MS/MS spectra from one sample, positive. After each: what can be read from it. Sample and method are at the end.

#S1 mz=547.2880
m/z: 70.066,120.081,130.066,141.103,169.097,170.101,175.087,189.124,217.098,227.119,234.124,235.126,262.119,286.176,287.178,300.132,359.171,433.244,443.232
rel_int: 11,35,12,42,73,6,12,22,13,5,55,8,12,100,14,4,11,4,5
label: -,C8H10N+,C9H8N+,C7H13N2O+,C8H13N2O2+,-,C10H11N2O+,C8H17N2O3+,C12H13N2O2+,C14H15N2O+,C12H16N3O2+,-,C13H16N3O3+,C13H24N3O4+,-,C11H18N5O5+,C18H23N4O4+,-,-
Best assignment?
Likely formula C26H38N6O7 ([M+H]+, ion C26H39N6O7+). Likely class: Polypeptides. Confidence 0.99. Retention 3.3 min.
Chance of each structure for C26H38N6O7 [M+H]+: CC(NC(=O)C1CCCN1C(=O)C(Cc1ccccc1)NC(=O)C(N)CC(N)=O)C(=O)NC(C(=O)O)C(C)C (in silico) 0.23; other 0.77

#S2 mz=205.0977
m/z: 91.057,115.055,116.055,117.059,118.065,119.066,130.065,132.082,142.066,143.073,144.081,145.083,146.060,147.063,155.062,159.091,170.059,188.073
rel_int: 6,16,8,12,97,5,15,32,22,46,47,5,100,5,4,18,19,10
label: -,C9H7+ (loss of C2H6N2O2),-,-,C8H8N+ (piece *c1c[nH]c2ccccc12),-,C9H8N+ indolylmethyl (quinolinium),C9H10N+ (piece *Cc1c[nH]c2ccccc12),C10H8N+ (loss of CH5NO2),C10H9N+•,C10H10N+ (loss of CH3NO2),-,C9H8NO+ (loss of C2H5NO),-,-,C10H11N2+ tryptophan immonium,-,-
Identity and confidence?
Putatively Tryptophan (C11H12N2O2, [M+H]+): c1cccc2[nH]cc(CC(N)C(=O)O)c12. Compound class: Organoheterocyclic compounds / Indoles and derivatives. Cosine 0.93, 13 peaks. Retention 0.9 min.

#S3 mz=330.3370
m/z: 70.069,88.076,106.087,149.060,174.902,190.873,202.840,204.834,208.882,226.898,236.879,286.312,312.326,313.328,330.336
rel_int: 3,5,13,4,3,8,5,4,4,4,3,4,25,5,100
label: -,C4H10NO+,C4H12NO2+,-,-,-,-,-,-,-,-,C18H40NO+ (loss of C2H4O),C20H42NO+ (loss of H2O),-,C20H44NO2+ precursor
Which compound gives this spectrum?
The ion is C20H44NO2+. Confidence 0.97. Retention 6.4 min.
Chance of each structure for C20H43NO2 [M+H]+: 2-[hexadecyl(2-hydroxyethyl)amino]ethanol, CCCCCCCCCCCCCCCCN(CCO)CCO 0.10; other 0.90

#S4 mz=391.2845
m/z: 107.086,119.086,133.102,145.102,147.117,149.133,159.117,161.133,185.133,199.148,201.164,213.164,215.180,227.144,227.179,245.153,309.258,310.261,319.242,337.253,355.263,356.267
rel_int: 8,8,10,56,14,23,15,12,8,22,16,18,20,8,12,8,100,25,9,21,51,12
label: C8H11+,C9H11+,C10H13+,C11H13+,C11H15+,C11H17+,C12H15+,C12H17+,C14H17+,C15H19+,C15H21+,C16H21+,C16H23+,-,C17H23+,C16H21O2+,C23H33+ (loss of CH6O4),-,C24H31+ (loss of H8O4),C24H33O+ (loss of 3 H2O),C24H35O2+ (loss of 2 H2O),-
What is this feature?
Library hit: 12-Ketolithocholic acid; C24H38O4; [M+H]+; CC(CCC(=O)O)C1CCC2C3CCC4CC(O)CCC4(C)C3CC(=O)C12C. Belongs to Lipids and lipid-like molecules / Steroids and steroid derivatives. Retention 5.6 min.

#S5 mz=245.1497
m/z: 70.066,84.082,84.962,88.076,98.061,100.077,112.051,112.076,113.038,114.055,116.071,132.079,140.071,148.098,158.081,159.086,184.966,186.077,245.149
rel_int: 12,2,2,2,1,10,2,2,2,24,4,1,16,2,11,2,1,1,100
label: C4H8N+,C5H10N+,-,C4H10NO+,C5H8NO+,C5H10NO+,-,C6H10NO+,C9H5+,C5H8NO2+,C5H10NO2+,-,C7H10NO2+,-,C7H12NO3+ (loss of C4H9NO),-,-,C8H12NO4+ (loss of C3H9N),C11H21N2O4+ precursor
Which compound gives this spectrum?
Likely formula C11H21N2O4 ([M]+, ion C11H21N2O4+). Likely class: Carboxylic acids and derivatives. Confidence 0.92. Retention 0.3 min.
Chance of each structure for C11H21N2O4 [M]+: C[N+](C)(C)C(CO)C(=O)N1CCCC1C(=O)O (in silico) 0.18; other 0.82

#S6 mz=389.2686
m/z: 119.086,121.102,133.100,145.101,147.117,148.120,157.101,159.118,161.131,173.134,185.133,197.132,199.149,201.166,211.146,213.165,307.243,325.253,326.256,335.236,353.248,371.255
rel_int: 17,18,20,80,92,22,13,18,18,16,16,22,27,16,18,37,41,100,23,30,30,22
label: C9H11+,C9H13+,-,C11H13+,C11H15+,-,-,C12H15+,-,C13H17+,C14H17+,C15H17+,C15H19+,-,-,C16H21+,C23H31+ (loss of CH6O4),C23H33O+ (loss of CH2O2 + H2O),-,-,C24H33O2+ (loss of 2 H2O),-
Identity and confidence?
The ion is C24H37O4+. Likely class: Steroids and steroid derivatives. Confidence 1.00. Retention 5.7 min.

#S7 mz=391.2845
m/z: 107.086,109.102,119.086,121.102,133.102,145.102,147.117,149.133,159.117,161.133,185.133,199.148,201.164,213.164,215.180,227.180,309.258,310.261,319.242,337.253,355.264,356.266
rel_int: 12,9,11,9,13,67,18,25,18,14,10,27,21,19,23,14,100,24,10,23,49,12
label: C8H11+,C8H13+,C9H11+,C9H13+,C10H13+,C11H13+,C11H15+,C11H17+,C12H15+,C12H17+,C14H17+,C15H19+,C15H21+,C16H21+,C16H23+,C17H23+,C23H33+ (loss of CH6O4),-,C24H31+ (loss of H8O4),C24H33O+ (loss of 3 H2O),C24H35O2+ (loss of 2 H2O),-
What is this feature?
12-Ketolithocholic acid, C24H38O4, [M+H]+, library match (level 2). SMILES CC(CCC(=O)O)C1CCC2C3CCC4CC(O)CCC4(C)C3CC(=O)C12C. Retention 5.7 min.

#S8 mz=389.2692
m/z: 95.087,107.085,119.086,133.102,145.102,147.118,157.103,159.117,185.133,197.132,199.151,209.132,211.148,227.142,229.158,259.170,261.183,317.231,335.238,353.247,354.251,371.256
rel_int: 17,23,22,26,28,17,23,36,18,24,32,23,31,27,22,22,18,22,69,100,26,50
label: -,C8H11+,C9H11+,C10H13+,C11H13+,C11H15+,-,C12H15+,C14H17+,C15H17+,-,C16H17+,C16H19+,-,C16H21O+,C17H23O2+,-,-,C24H31O+ (loss of 3 H2O),-,-,-
Annotation?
Neutral formula C24H40O6 ([M+H-2H2O]+); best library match 3alpha,6beta,7beta,12alpha-Tetrahydroxy-5beta-cholan-24-oic Acid, SMILES CC(CCC(=O)O)C1CCC2C3C(O)C(O)C4CC(O)CCC4(C)C3CC(O)C12C. Compound class: Lipids and lipid-like molecules > Steroids and steroid derivatives. Retention 4.6 min.

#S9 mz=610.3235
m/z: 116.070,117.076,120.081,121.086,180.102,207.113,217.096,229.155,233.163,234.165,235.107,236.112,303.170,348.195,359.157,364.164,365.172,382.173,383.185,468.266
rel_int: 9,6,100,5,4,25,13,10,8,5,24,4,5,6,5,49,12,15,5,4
label: -,-,C8H10N+,-,C10H14NO2+,C11H15N2O2+,C10H11N5O+•,C11H21N2O3+,-,-,C10H13N5O2+•,-,C17H23N2O3+,-,C14H23N4O7+,C18H24N2O6+•,C18H25N2O6+,C16H24N5O6+,-,C30H34N3O2+
Which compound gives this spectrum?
Likely formula C32H43N5O7 ([M+H]+, ion C32H44N5O7+). Confidence 0.99. Retention 4.0 min.
Chance of each structure for C32H43N5O7 [M+H]+: CC(C)CC(NC(=O)C(Cc1ccccc1)NC(=O)C(CO)NC(=O)C(N)Cc1ccccc1)C(=O)N1CCCC1C(=O)O (in silico) 0.14; CCC(C)C(NC(=O)C(Cc1ccccc1)NC(=O)C(CO)NC(=O)C(N)Cc1ccccc1)C(=O)N1CCCC1C(=O)O (in silico) 0.10; other 0.76

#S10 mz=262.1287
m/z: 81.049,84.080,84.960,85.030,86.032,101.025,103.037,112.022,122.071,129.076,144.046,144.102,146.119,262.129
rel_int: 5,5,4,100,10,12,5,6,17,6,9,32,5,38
label: -,-,-,-,-,-,-,-,-,-,-,C7H14NO2+,C7H16NO2+,C11H20NO6+ precursor
What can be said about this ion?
Fragments are those of a acylcarnitine. Mass fits CAR 4:1;O2, C11H19NO6, as [M+H]+. Retention 0.3 min.

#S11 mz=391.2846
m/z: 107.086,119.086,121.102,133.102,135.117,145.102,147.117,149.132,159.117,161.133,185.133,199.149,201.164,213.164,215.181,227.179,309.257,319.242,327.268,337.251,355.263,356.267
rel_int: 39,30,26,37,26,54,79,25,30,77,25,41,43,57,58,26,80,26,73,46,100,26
label: C8H11+,C9H11+,C9H13+,C10H13+,C10H15+,C11H13+,C11H15+,C11H17+,C12H15+,C12H17+,C14H17+,C15H19+,C15H21+,C16H21+,-,C17H23+,C23H33+ (loss of CH6O4),C24H31+ (loss of H8O4),C23H35O+ (loss of CH2O2 + H2O),-,-,-
What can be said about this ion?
Putatively 12-Ketolithocholic acid (C24H38O4, [M+H]+): CC(CCC(=O)O)C1CCC2C3CCC4CC(O)CCC4(C)C3CC(=O)C12C. Retention 5.5 min.

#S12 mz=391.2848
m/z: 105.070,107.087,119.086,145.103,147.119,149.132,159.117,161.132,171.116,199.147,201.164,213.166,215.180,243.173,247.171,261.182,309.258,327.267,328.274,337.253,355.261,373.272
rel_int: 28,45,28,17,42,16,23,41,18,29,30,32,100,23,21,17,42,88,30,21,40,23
label: C8H9+,-,C9H11+,-,-,C11H17+,C12H15+,-,C13H15+,-,C15H21+,-,C16H23+,-,-,-,C23H33+ (loss of CH6O4),-,-,C24H33O+ (loss of 3 H2O),-,-
What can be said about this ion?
[M+H]+, C24H38O4, CC(CCC(=O)O)C1CCC2C3CCC4CC(O)CCC4(C)C3CC(=O)C12C, 12-Ketolithocholic acid [level 2]. Retention 5.4 min.

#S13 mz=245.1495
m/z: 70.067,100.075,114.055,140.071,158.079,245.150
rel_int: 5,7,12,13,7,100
label: -,-,C5H8NO2+,C7H10NO2+,-,C11H21N2O4+ precursor
Which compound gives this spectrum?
The ion is C11H21N2O4+. Confidence 0.97. Retention 0.3 min.

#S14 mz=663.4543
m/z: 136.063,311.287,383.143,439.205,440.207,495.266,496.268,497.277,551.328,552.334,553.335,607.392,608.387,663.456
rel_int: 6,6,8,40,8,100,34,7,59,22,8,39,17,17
label: -,-,-,C26H32O4P+,-,C30H40O4P+,-,-,C34H48O4P+,-,-,C38H56O4P+ (loss of C4H8),-,C42H64O4P+ precursor
Best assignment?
Tris(2,4-di-tert-butylphenyl)phosphate, C42H63O4P, [M+H]+, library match (level 2). SMILES CC(C)(C)c1ccc(OP(=O)(Oc2ccc(C(C)(C)C)cc2C(C)(C)C)Oc2ccc(C(C)(C)C)cc2C(C)(C)C)c(C(C)(C)C)c1. Class: Organic phosphoric acids and derivatives. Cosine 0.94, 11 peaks. Retention 11.3 min.

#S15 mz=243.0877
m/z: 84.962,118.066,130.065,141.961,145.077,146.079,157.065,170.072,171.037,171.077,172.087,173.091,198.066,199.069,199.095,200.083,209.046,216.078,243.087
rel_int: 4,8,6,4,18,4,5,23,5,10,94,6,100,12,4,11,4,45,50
label: -,C8H8N+,C9H8N+,-,C9H9N2+ (loss of C3H2N2O2),-,-,C10H8N3+ (loss of C2H3NO2),-,-,C10H10N3+ (loss of C2HNO2),-,-,-,-,C11H10N3O+ (loss of HNCO),-,C11H10N3O2+ (loss of HCN),C12H11N4O2+ precursor
Annotation?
Level 2: lumichrome | C12H10N4O2 | [M+H]+ | Cc1cc2nc3nc(O)nc(O)c3nc2cc1C. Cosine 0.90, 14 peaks. Retention 3.5 min.

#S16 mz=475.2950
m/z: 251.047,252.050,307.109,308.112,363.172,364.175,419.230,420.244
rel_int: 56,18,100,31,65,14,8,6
label: C12H12O4P+,-,C16H20O4P+,-,C20H28O4P+,-,-,-
Best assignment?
Likely formula C28H43O4P ([M+H]+, ion C28H44O4P+). Likely class: Organic phosphoric acids and derivatives. Confidence 0.90. Retention 8.2 min.
Chance of each structure for C28H43O4P [M+H]+: bis(2,4-ditert-butylphenyl) hydrogen phosphate, CC(C)(C)c1ccc(OP(=O)(O)Oc2ccc(C(C)(C)C)cc2C(C)(C)C)c(C(C)(C)C)c1 0.30; bis(2,6-ditert-butylphenyl) hydrogen phosphate, CC(C)(C)c1cccc(C(C)(C)C)c1OP(=O)(O)Oc1c(C(C)(C)C)cccc1C(C)(C)C 0.07; CC(C)(C)CC(C)(C)c1ccc(OP(=O)(O)Oc2ccc(C(C)(C)CC(C)(C)C)cc2)cc1 0.04; bis(3,5-ditert-butylphenyl) hydrogen phosphate, CC(C)(C)c1cc(OP(=O)(O)Oc2cc(C(C)(C)C)cc(C(C)(C)C)c2)cc(C(C)(C)C)c1 0.03; other 0.56

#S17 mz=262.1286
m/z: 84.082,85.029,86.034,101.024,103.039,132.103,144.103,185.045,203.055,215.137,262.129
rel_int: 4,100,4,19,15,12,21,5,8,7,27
label: -,C4H5O2+,-,C4H5O3+,C4H7O3+,C6H14NO2+,C7H14NO2+,C8H9O5+ (loss of C3H11NO),C8H11O6+ (loss of C3H9N),-,C11H20NO6+ precursor
Which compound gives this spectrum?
Lipid: CAR 4:1;O2 (C11H19NO6, [M+H]+). The places of the oxygens and of any double bond are not determined. Retention 0.3 min.

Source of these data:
Species: Acinonyx jubatus
Acquired on: maXis
Preparation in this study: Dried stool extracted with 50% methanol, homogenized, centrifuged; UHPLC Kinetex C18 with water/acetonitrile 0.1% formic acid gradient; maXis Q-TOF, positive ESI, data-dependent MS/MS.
Sample metadata: health: healthy; material: feces; time: day 12 of diet change
Dataset: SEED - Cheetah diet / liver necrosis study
Tags: cheetah, liver, diet, food, fecal
MassIVE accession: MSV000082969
